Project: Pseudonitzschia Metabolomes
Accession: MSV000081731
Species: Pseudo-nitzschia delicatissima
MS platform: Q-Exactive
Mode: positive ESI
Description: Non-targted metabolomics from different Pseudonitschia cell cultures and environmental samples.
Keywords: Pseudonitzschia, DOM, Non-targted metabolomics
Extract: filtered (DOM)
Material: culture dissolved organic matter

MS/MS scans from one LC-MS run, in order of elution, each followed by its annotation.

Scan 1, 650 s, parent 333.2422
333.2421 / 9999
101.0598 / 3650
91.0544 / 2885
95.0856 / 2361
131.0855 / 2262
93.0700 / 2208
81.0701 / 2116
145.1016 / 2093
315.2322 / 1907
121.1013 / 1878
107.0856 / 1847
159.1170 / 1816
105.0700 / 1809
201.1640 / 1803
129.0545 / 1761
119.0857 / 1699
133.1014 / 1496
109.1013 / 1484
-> Ion formula C21H33O3+; adduct and structure open.
Peaks:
81.0701 = C6H9+
91.0544 = C7H7+
93.0700 = C7H9+
95.0856 = C7H11+
101.0598 = C5H9O2+
105.0700 = C8H9+
107.0856 = C8H11+
109.1013 = C8H13+
119.0857 = C9H11+
121.1013 = C9H13+
129.0545 = C6H9O3+
131.0855 = C10H11+
133.1014 = C10H13+
145.1016 = C11H13+
159.1170 = C12H15+
201.1640 = C15H21+
315.2322 = C21H31O2+ (H2O lost)
333.2421 = precursor

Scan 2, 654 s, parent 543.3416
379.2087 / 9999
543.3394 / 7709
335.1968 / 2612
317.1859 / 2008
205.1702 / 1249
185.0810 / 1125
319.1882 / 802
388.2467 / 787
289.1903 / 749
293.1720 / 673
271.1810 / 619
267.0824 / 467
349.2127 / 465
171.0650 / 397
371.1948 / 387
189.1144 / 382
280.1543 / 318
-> No annotation.

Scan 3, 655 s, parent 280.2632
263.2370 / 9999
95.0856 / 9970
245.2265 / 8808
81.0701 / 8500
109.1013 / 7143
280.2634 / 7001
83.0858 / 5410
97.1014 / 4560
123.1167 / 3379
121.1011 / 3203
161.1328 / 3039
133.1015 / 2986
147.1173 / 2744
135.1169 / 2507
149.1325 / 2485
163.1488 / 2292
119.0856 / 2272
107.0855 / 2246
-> Ion formula C18H34NO+; adduct and structure open. Likely class: Fatty Acyls.
Peaks:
81.0701 = C6H9+
83.0858 = C6H11+
95.0856 = C7H11+
97.1014 = C7H13+
107.0855 = C8H11+
109.1013 = C8H13+
119.0856 = C9H11+
121.1011 = C9H13+
123.1167 = C9H15+
133.1015 = C10H13+
135.1169 = C10H15+
147.1173 = C11H15+
149.1325 = C11H17+
163.1488 = C12H19+
245.2265 = C18H29+ (H2O + NH3 lost)
263.2370 = C18H31O+ (NH3 lost)
280.2634 = precursor

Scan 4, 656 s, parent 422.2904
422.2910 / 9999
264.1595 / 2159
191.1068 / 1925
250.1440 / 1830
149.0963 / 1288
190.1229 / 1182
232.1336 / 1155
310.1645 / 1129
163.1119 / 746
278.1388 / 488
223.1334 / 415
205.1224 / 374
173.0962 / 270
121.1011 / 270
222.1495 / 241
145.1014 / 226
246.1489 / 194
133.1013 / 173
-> Tentative composition C24H40NO5+.
Peaks:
121.1011 = C9H13+
133.1013 = C10H13+
145.1014 = C11H13+
149.0963 = C10H13O+
163.1119 = C11H15O+
173.0962 = C12H13O+
190.1229 = C12H16NO+
191.1068 = C12H15O2+
205.1224 = C13H17O2+
222.1495 = C13H20NO2+
223.1334 = C13H19O3+
232.1336 = C14H18NO2+
246.1489 = C15H20NO2+
250.1440 = C14H20NO3+
264.1595 = C15H22NO3+
278.1388 = C15H20NO4+
310.1645 = C16H24NO5+
422.2910 = precursor

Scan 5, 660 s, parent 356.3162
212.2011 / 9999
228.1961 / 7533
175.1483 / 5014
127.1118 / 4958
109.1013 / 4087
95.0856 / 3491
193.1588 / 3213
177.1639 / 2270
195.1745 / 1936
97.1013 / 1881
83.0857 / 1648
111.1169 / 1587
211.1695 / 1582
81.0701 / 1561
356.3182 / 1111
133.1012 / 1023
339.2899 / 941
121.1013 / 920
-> Ion formula C21H42NO3+; adduct and structure open.
Peaks:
81.0701 = C6H9+
83.0857 = C6H11+
95.0856 = C7H11+
97.1013 = C7H13+
109.1013 = C8H13+
111.1169 = C8H15+
121.1013 = C9H13+
127.1118 = C8H15O+
133.1012 = C10H13+
175.1483 = C13H19+
177.1639 = C13H21+
193.1588 = C13H21O+
195.1745 = C13H23O+
211.1695 = C13H23O2+
212.2011 = C13H26NO+
228.1961 = C13H26NO2+
339.2899 = C21H39O3+ (NH3 lost)
356.3182 = precursor

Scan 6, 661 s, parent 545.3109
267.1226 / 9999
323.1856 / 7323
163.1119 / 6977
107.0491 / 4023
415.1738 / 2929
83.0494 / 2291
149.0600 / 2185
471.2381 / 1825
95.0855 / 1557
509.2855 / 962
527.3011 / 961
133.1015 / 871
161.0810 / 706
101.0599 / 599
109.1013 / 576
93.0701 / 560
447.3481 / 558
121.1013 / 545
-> Ion formula C31H45O8+; adduct and structure open. Likely class: Benzene and substituted derivatives.
Peaks:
83.0494 = C5H7O+
93.0701 = C7H9+
95.0855 = C7H11+
101.0599 = C5H9O2+
107.0491 = C7H7O+
109.1013 = C8H13+
121.1013 = C9H13+
133.1015 = C10H13+
149.0600 = C9H9O2+
161.0810 = C7H13O4+
163.1119 = C11H15O+
267.1226 = C14H19O5+
323.1856 = C18H27O5+
415.1738 = C23H27O7+
471.2381 = C27H35O7+ (C4H10O lost)
527.3011 = C31H43O7+ (H2O lost)

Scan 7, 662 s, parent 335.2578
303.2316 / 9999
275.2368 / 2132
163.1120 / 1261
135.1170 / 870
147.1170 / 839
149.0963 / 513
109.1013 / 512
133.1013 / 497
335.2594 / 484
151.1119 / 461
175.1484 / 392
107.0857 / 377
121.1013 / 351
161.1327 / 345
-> C21H35O3+; most likely C21H34O3 as [M+H]+. No structure assigned.
Peaks:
109.1013 = C8H13+
133.1013 = C10H13+
135.1170 = C10H15+
147.1170 = C11H15+
149.0963 = C10H13O+
151.1119 = C10H15O+
163.1120 = C11H15O+
275.2368 = C19H31O+ (C2H4O2 lost)
303.2316 = C20H31O2+ (CH4O lost)
335.2594 = precursor

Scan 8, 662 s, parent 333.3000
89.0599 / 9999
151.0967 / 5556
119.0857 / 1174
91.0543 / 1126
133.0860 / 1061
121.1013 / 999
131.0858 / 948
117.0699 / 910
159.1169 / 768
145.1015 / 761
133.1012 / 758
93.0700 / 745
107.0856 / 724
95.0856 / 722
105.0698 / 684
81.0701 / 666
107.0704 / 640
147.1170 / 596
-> C19H41O4+; most likely C19H40O4 as [M+H]+. No structure assigned. Likely class: Organooxygen compounds.
Peaks:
81.0701 = C6H9+
91.0543 = C7H7+
93.0700 = C7H9+
95.0856 = C7H11+
105.0698 = C8H9+
107.0704 = C4H11O3+
107.0856 = C8H11+
119.0857 = C9H11+
121.1013 = C9H13+
133.1012 = C10H13+
147.1170 = C11H15+
151.0967 = C6H15O4+
Candidates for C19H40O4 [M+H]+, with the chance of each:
2-[2-(2-tridecoxyethoxy)ethoxy]ethanol, CCCCCCCCCCCCCOCCOCCOCCO, p=0.51
something else, p=0.49

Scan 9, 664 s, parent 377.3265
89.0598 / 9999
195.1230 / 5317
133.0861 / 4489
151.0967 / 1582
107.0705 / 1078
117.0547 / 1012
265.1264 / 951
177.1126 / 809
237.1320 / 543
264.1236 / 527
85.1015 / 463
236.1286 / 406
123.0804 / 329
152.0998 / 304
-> C21H45O5+; most likely C21H44O5 as [M+H]+. No structure assigned. Likely class: Organooxygen compounds.
Peaks:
85.1015 = C6H13+
107.0705 = C4H11O3+
117.0547 = C5H9O3+
151.0967 = C6H15O4+
195.1230 = C8H19O5+
Candidates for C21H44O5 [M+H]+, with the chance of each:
2-[2-[2-(2-tridecoxyethoxy)ethoxy]ethoxy]ethanol, CCCCCCCCCCCCCOCCOCCOCCOCCO, p=0.46
2-[2-[2-[2-(11-methyldodecoxy)ethoxy]ethoxy]ethoxy]ethanol, CC(C)CCCCCCCCCCOCCOCCOCCOCCO, p=0.03
something else, p=0.51

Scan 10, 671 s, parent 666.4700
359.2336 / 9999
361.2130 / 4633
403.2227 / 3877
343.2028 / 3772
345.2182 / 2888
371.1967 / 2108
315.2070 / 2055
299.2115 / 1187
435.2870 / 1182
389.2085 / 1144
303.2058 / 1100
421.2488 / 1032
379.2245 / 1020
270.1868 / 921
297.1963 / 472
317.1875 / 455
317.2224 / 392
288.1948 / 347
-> No annotation.

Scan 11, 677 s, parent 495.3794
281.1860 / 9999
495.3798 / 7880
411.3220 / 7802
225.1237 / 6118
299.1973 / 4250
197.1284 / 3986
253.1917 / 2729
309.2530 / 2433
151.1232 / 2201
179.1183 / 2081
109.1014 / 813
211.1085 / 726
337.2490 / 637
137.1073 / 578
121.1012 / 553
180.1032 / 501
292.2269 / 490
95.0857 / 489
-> Ion formula C28H51N2O5+; adduct and structure open. Likely class: Carboxylic acids and derivatives.
Peaks:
95.0857 = C7H11+
109.1014 = C8H13+
121.1012 = C9H13+
137.1073 = C8H13N2+
151.1232 = C9H15N2+
179.1183 = C10H15N2O+
197.1284 = C10H17N2O2+
211.1085 = C10H15N2O3+
225.1237 = C11H17N2O3+
253.1917 = C14H25N2O2+
281.1860 = C15H25N2O3+
292.2269 = C18H30NO2+
299.1973 = C15H27N2O4+
309.2530 = C18H33N2O2+
337.2490 = C19H33N2O3+
411.3220 = C23H43N2O4+ (C5H8O lost)
495.3798 = precursor

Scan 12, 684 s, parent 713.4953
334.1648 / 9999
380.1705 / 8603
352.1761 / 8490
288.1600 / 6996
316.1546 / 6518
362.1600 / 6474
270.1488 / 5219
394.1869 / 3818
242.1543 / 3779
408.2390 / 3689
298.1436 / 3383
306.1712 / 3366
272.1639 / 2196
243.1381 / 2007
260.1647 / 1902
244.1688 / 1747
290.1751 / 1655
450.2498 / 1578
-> No annotation.

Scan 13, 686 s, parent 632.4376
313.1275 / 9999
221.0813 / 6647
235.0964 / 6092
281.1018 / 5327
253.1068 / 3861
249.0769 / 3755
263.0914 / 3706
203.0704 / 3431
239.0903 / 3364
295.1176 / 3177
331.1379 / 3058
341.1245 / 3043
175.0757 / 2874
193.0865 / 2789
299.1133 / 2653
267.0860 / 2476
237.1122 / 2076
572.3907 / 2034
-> No confident match or formula.

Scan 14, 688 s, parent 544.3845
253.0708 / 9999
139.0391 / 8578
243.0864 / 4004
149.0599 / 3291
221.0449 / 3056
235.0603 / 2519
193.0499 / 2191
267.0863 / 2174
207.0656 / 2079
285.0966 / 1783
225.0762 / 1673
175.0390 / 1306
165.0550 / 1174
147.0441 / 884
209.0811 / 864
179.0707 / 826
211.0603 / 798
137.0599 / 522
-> C29H54NO8+; most likely C29H50O8 as [M+NH4]+. No structure assigned. Likely class: Carboxylic acids and derivatives.
Peaks:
137.0599 = C8H9O2+
139.0391 = C7H7O3+
147.0441 = C9H7O2+
149.0599 = C9H9O2+
165.0550 = C9H9O3+
175.0390 = C10H7O3+
179.0707 = C10H11O3+
193.0499 = C10H9O4+
207.0656 = C11H11O4+
209.0811 = C11H13O4+
211.0603 = C10H11O5+
221.0449 = C11H9O5+
225.0762 = C11H13O5+
235.0603 = C12H11O5+
243.0864 = C11H15O6+
253.0708 = C12H13O6+
267.0863 = C13H15O6+
285.0966 = C13H17O7+

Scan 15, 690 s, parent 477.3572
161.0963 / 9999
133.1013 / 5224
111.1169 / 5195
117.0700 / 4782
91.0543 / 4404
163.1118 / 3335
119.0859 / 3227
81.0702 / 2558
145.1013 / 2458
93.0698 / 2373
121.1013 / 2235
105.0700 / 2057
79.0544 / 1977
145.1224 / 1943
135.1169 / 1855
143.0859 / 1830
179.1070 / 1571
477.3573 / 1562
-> Tentative composition C29H49O5+.
Peaks:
79.0544 = C6H7+
81.0702 = C6H9+
91.0543 = C7H7+
93.0698 = C7H9+
105.0700 = C8H9+
111.1169 = C8H15+
117.0700 = C9H9+
119.0859 = C9H11+
121.1013 = C9H13+
133.1013 = C10H13+
135.1169 = C10H15+
143.0859 = C11H11+
145.1013 = C11H13+
145.1224 = C8H17O2+
161.0963 = C11H13O+
163.1118 = C11H15O+
179.1070 = C11H15O2+
477.3573 = precursor

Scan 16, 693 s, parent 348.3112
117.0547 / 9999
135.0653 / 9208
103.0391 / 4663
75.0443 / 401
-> C19H42NO4+; most likely C19H38O4 as [M+NH4]+. No structure assigned.
Peaks:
75.0443 = C3H7O2+
103.0391 = C4H7O3+
117.0547 = C5H9O3+
135.0653 = C5H11O4+

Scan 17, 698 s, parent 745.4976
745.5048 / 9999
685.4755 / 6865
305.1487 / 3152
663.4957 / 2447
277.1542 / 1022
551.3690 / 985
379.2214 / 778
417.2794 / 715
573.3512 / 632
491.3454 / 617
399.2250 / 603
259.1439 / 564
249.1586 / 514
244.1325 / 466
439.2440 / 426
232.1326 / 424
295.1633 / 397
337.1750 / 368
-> No confident match or formula.

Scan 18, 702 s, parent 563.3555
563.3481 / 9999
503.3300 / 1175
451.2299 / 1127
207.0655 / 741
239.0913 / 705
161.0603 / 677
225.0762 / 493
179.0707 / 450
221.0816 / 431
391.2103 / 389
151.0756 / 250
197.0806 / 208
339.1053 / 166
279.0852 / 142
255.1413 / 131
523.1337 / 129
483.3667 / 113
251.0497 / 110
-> No annotation.

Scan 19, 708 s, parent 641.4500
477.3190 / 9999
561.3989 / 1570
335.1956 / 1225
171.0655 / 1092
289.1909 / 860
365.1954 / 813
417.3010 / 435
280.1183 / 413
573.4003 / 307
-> Unassigned.

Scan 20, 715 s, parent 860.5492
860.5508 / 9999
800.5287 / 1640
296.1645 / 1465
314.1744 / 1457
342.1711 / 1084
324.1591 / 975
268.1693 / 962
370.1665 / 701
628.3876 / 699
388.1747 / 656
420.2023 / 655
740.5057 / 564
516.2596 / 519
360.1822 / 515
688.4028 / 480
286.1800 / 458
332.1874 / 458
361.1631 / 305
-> No annotation.

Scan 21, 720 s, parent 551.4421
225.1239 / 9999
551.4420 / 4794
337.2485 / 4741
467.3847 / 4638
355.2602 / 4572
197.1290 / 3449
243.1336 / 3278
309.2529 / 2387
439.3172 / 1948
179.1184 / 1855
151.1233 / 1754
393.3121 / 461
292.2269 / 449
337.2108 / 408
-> Tentative composition C32H59N2O5+. Likely class: Carboxylic acids and derivatives.
Peaks:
151.1233 = C9H15N2+
179.1184 = C10H15N2O+
197.1290 = C10H17N2O2+
225.1239 = C11H17N2O3+
243.1336 = C11H19N2O4+
292.2269 = C18H30NO2+
309.2529 = C18H33N2O2+
337.2485 = C19H33N2O3+
355.2602 = C19H35N2O4+
393.3121 = C23H41N2O3+
439.3172 = C24H43N2O5+
467.3847 = C27H51N2O4+ (C5H8O lost)
551.4420 = precursor

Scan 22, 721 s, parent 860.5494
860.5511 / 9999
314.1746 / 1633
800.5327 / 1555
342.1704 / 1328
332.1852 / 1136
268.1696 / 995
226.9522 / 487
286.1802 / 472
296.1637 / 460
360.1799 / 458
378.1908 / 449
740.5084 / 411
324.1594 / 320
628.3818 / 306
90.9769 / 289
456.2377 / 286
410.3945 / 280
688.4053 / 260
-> Unknown.

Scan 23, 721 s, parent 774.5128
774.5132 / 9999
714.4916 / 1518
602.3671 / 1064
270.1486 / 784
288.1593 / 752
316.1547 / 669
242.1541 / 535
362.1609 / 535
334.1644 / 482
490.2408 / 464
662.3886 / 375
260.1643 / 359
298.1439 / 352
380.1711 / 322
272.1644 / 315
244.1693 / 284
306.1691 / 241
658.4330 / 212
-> Not annotated.

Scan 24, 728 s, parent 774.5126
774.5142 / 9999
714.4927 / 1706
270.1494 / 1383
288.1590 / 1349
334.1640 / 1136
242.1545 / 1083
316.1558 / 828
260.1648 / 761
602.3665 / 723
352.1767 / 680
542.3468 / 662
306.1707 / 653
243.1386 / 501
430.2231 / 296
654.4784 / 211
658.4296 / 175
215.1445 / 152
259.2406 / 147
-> No confident match or formula.

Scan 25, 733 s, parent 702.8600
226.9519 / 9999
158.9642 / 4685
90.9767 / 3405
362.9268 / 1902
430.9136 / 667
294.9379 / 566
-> No confident match or formula.

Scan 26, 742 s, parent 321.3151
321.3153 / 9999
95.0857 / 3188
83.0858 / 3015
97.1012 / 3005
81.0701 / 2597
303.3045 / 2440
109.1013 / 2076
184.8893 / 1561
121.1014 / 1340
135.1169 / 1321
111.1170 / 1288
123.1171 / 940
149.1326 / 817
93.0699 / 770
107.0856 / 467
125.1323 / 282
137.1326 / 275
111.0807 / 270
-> Ion formula C22H41O+; adduct and structure open. Likely class: Fatty Acyls.
Peaks:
81.0701 = C6H9+
83.0858 = C6H11+
93.0699 = C7H9+
95.0857 = C7H11+
97.1012 = C7H13+
107.0856 = C8H11+
109.1013 = C8H13+
111.0807 = C7H11O+
111.1170 = C8H15+
121.1014 = C9H13+
123.1171 = C9H15+
125.1323 = C9H17+
135.1169 = C10H15+
137.1326 = C10H17+
149.1326 = C11H17+
303.3045 = C22H39+ (H2O lost)
321.3153 = precursor
